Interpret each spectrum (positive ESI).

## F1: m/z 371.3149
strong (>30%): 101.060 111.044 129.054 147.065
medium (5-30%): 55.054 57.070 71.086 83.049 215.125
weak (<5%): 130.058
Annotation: [M+H]+ of Di(2-ethylhexyl) adipate (C22H42O4); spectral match. CCCCC(CC)COC(=O)CCCCC(=O)OCC(CC)CCCC. Class: Lipids and lipid-like molecules / Fatty Acyls. Retention time: 32 s.

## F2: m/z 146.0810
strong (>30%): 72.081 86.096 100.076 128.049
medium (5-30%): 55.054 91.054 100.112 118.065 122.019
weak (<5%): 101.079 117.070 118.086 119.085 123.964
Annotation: C6H12NO3+; most likely C6H11NO3 as [M+H]+. No structure assigned. Class: Carboxylic acids and derivatives. Retention time: 42 s.
Possible structures for C6H11NO3 [M+H]+ (probability): 0.48 2-formamido-3-methylbutanoic acid, CC(C)C(NC=O)C(=O)O; 0.52 not listed

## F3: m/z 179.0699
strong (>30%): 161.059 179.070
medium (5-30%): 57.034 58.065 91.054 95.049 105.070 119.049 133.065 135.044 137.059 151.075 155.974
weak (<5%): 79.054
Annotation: Fragments: 161.059 C10H9O2+, 133.065 C9H9O+. Composition C10H11O3+; not identified further. Retention time: 14 s.

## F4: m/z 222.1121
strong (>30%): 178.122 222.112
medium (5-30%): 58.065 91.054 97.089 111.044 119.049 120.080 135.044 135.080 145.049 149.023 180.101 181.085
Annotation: Composition C12H16NO3+; not identified further. Retention time: 49 s.

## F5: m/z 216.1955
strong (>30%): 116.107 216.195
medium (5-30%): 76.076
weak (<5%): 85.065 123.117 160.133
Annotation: Level 3: related to the [M+H]+ ion of 4-Hydroxy-1-(2-hydroxyethyl)-2,2,6,6-tetramethylpiperidine, CC1(C)CC(O)CC(C)(C)N1CCO, with +CH2 (+14.0157 Da). Likely C12H25NO2, observed as [M+H]+. The scaffold is a hypothesis. Retention time: 17 s.

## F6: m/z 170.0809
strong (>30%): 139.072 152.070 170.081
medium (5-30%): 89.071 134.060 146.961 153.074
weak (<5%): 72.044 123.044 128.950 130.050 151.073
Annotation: Peaks explained: 152.070 C8H10NO2+, 134.060 C8H8NO+. C8H12NO3+; most likely C8H11NO3 as [M+H]+. No structure assigned. Retention time: 22 s.
Possible structures for C8H11NO3 [M+H]+ (probability): 0.17 Norepinephrine, NCC(O)c1ccc(O)c(O)c1; 0.09 pyridoxine, Cc1ncc(CO)c(CO)c1O; 0.74 not listed

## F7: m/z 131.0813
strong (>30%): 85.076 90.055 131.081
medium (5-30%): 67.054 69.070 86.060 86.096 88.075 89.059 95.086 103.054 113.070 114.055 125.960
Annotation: Assigned ions: 114.055 C5H8NO2+, 113.070 C5H9N2O+, 90.055 C3H8NO2+, 89.059 C4H9O2+, 86.060 C4H8NO+, 85.076 C4H9N2+. Composition C5H11N2O2+; not identified further. Retention time: 11 s.

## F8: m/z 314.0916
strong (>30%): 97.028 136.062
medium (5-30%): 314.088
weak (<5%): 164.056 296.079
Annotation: Characteristic ions: 136.062 protonated adenine. Tentative: 5'-Deoxy-5'-(methylsulfinyl)adenosine (C11H15N5O4S, [M+H]+), CS(=O)CC1OC(n2cnc3c(N)ncnc32)C(O)C1O, or a close isomer. Class: 5'-deoxyribonucleosides. Retention time: 22 s.

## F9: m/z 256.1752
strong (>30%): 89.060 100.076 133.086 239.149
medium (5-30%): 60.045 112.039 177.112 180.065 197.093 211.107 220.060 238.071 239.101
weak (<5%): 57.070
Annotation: Composition C10H26NO6+; not identified further. Retention time: 47 s.

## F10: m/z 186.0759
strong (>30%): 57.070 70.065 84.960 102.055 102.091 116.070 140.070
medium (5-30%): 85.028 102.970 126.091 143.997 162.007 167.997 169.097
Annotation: Composition C8H12NO4+; not identified further. Retention time: 48 s.

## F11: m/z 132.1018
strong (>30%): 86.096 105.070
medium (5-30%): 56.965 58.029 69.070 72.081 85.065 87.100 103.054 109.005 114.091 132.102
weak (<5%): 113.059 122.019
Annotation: Main product ions: 114.091 C6H12NO+, 86.096 C5H12N+, 85.065 C5H9O+, 72.081 C4H10N+, 69.070 C5H9+, 58.029 C2H4NO+. C6H14NO2+; most likely C6H13NO2 as [M+H]+. No structure assigned. Class: Carboxylic acids and derivatives. Retention time: 30 s.
Possible structures for C6H13NO2 [M+H]+ (probability): 0.15 Leucine, CC(C)CC(N)C(=O)O; 0.04 Isoleucine, CCC(C)C(N)C(=O)O; 0.04 Norleucine, CCCCC(N)C(=O)O; 0.77 not listed

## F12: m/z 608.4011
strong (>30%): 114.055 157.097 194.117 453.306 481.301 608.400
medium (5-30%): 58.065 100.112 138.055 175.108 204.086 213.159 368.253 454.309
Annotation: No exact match. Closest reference: 3-L-Valinedestruxin B, CCC(C)C1NC(=O)C2CCCN2C(=O)C(CC(C)C)OC(=O)CCNC(=O)C(C)N(C)C(=O)C(C(C)C)NC1=O ([M+H]+ 580.3705), shifted by +28.0313 (+C2H4). Likely C31H53N5O7, observed as [M+H]+. The formula is firmer than the structure. Retention time: 30 s.

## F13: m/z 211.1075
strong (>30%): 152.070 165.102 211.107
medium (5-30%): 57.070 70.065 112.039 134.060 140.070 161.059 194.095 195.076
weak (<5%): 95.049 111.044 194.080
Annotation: Composition C10H15N2O3+; not identified further. Retention time: 25 s.

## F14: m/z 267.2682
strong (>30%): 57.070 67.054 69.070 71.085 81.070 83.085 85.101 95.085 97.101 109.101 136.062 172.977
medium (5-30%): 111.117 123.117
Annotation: Composition C18H35O+; not identified further. Retention time: 10 s.

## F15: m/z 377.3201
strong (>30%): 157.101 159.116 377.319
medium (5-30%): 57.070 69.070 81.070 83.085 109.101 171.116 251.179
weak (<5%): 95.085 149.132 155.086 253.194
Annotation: Composition C28H41+; not identified further. Retention time: 10 s.
Possible structures for C28H44O2 [M+H-2H2O]+ (probability): 0.06 CC1=C(C=CC2=CCCC3(C)C2CCC3C(C)C=CC(C)C(C)C)CC(O)CC1O; 0.05 CC(C)C(C)C=CC(C)C1CCC2C3=C(CCC21C)C1(C)CCC(O)CC1(O)C=C3 (in silico); 0.89 not listed

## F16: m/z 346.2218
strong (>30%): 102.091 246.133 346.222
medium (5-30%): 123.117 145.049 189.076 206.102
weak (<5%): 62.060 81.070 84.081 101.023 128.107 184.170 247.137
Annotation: C17H32NO6+; most likely C17H31NO6 as [M+H]+. No structure assigned. Retention time: 43 s.
Possible structures for C17H31NO6 [M+H]+ (probability): 0.16 CC1(C)CC(O)CC(C)(C)N1CCOC(=O)CCC(=O)OCCO (in silico); 0.03 COC(=O)CC(OCCN1C(C)(C)CC(O)CC1(C)C)C(=O)OC; 0.81 not listed

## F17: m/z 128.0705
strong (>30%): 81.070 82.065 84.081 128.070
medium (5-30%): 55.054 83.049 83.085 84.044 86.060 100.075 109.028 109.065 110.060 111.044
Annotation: Composition C6H10NO2+; not identified further. Retention time: 32 s.

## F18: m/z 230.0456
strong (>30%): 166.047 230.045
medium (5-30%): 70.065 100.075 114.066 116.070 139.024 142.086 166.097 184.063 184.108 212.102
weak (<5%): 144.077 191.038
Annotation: Assigned ions: 166.047 C6H9NNaO3+, 142.086 C7H12NO2+, 116.070 C5H10NO2+, 70.065 C4H8N+. C7H13NNaO4S+; most likely C7H13NO4S as [M+Na]+. No structure assigned. Class: Carboxylic acids and derivatives. Retention time: 18 s.
Possible structures for C7H13NO4S [M+Na]+ (probability): 0.29 N-Acetylmethionine sulfoxide, CC(=O)NC(CCS(C)=O)C(=O)O; 0.71 not listed

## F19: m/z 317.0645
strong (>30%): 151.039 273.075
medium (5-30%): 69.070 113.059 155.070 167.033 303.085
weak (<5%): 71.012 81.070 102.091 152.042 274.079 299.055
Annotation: Assigned ions: 273.075 C15H13O5+, 151.039 C8H7O3+. Composition C16H13O7+; not identified further. Retention time: 10 s.

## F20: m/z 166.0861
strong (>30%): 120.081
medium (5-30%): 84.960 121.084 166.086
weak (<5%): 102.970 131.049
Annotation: Fragment formulas: 131.049 C9H7O+, 120.081 C8H10N+. Level 2: Phenylalanine | C9H11NO2 | [M+H]+ | NC(Cc1ccccc1)C(=O)O. Compound class: Organic acids and derivatives > Carboxylic acids and derivatives. Retention time: 27 s.

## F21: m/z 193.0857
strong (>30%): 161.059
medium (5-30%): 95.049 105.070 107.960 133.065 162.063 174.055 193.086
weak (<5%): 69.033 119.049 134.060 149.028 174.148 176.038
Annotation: Peaks explained: 161.059 C10H9O2+, 105.070 C8H9+. Composition C11H13O3+; not identified further. Retention time: 21 s.

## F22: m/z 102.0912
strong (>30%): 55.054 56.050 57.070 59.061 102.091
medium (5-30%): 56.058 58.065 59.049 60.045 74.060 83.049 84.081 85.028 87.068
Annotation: Composition C5H12NO+; not identified further. Retention time: 9 s.

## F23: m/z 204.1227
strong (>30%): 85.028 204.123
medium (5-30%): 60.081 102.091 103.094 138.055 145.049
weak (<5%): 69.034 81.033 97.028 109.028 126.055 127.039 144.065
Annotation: Composition C9H18NO4+; not identified further. Class: Carboxylic acids and derivatives. Retention time: 19 s.

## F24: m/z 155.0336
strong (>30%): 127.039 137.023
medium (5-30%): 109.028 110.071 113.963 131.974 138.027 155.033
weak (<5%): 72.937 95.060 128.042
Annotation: C7H7O4+; most likely C7H6O4 as [M+H]+. No structure assigned. Retention time: 18 s.

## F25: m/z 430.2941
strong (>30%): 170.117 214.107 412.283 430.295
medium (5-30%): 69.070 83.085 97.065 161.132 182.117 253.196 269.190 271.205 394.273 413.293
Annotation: Losses: H2O (water) to 412.283. Level 3: C26H39NO4 | [M+H]+ | CCC(C)c1c(O)c(C(=O)C2C3C(C)CC(C)CC3C=CC2C2(C)OC2C)c(O)n1C or isomer. Retention time: 11 s.

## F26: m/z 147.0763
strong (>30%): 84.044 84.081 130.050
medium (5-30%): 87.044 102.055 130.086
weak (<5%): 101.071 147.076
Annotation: Fragment formulas: 130.050 C5H8NO3+, 102.055 C4H8NO2+, 101.071 C4H9N2O+, 84.044 C4H6NO+. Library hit: Glutamine; C5H10N2O3; [M+H]+; N=C(O)CCC(N)C(=O)O. Belongs to Carboxylic acids and derivatives. Retention time: 15 s.

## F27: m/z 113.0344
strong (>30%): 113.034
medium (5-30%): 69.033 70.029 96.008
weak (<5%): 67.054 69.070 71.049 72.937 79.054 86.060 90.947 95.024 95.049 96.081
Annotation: C4H5N2O2+; most likely C4H4N2O2 as [M+H]+. No structure assigned. Retention time: 21 s.
Possible structures for C4H4N2O2 [M+H]+ (probability): 0.26 Uracil, O=c1cc[nH]c(=O)[nH]1; 0.06 4-iminooxazin-3-one, N=c1cco[nH]c1=O; 0.68 not listed

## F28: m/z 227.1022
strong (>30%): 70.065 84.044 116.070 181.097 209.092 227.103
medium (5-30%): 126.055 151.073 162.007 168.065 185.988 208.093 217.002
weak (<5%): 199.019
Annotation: Fragment formulas: 209.092 C10H13N2O3+, 70.065 C4H8N+. C10H15N2O4+; most likely C10H14N2O4 as [M+H]+. No structure assigned. Class: Carboxylic acids and derivatives. Retention time: 29 s.
Possible structures for C10H14N2O4 [M+H]+ (probability): 0.10 PyroGlu-Pro, O=C1CCC(C(=O)N2CCCC2C(=O)O)N1; 0.04 Cyclo(Pro-Glu), O=C(O)CCC1NC(=O)C2CCCN2C1=O; 0.86 not listed

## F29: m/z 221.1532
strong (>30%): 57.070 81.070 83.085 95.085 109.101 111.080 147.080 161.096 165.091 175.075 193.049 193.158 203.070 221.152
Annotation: Fragments: 109.101 C8H13+, 95.085 C7H11+, 81.070 C6H9+. Composition C14H21O2+; not identified further. Retention time: 10 s.

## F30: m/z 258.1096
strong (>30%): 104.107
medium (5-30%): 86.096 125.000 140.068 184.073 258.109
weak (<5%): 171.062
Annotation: Fragment formulas: 184.073 C5H15NO4P+, 125.000 C2H6O4P+, 104.107 C5H14NO+, 86.096 C5H12N+. Glycero-3-phosphocholine, C8H21NO6P, [M]+, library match (level 2). SMILES C[N+](C)(C)CCOP(=O)(O)OCC(O)CO. Retention time: 17 s.

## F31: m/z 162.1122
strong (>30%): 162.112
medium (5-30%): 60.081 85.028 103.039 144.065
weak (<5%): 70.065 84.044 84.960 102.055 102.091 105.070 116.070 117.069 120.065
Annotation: Composition C7H16NO3+; not identified further. Retention time: 20 s.

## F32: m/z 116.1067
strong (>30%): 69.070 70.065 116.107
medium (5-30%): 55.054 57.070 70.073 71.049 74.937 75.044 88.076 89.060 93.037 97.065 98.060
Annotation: Peaks explained: 70.065 C4H8N+, 69.070 C5H9+. Composition C6H14NO+; not identified further. Retention time: 12 s.

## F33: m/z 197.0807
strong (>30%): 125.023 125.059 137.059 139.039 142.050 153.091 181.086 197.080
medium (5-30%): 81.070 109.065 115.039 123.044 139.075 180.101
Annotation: Composition C10H13O4+; not identified further. Retention time: 24 s.

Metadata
Organism: Alternaria
Acquired on: Q Exactive
Extract: ethyl acetate
Material: fungal culture extract
Time: 3 weeks
Method: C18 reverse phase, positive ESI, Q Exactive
Project: Chemical and Genetic Fungal Diversity
Tags: LCMS, ALTERNARIA
Accession: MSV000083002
